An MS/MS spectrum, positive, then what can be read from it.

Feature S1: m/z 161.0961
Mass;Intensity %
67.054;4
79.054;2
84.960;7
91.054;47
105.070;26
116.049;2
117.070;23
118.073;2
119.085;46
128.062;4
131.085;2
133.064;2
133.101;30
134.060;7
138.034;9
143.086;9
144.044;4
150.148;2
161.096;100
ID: The ion is C11H13O+. Elutes at 165 s.
Assigned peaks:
  67.054 = C5H7+ (C6H6O lost)
  79.054 = C6H7+ (C5H6O lost)
  91.054 = C7H7+ (C4H6O lost)
  105.070 = C8H9+ (C3H4O lost)
  117.070 = C9H9+ (C2H4O lost)
  119.085 = C9H11+ (C2H2O lost)
  131.085 = C10H11+ (CH2O lost)
  133.064 = C9H9O+ (C2H4 lost)
  133.101 = C10H13+ (CO lost)
  143.086 = C11H11+ (H2O lost)
  161.096 = precursor

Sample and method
Sample origin: Rattus
MS platform: Q Exactive
Preparation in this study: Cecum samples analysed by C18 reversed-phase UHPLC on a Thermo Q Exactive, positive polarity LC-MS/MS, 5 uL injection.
Material: cecum
Method: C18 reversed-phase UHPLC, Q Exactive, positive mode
Study: SEED - Rat Cecum
Tags: SEED, CMI, rat, cecum
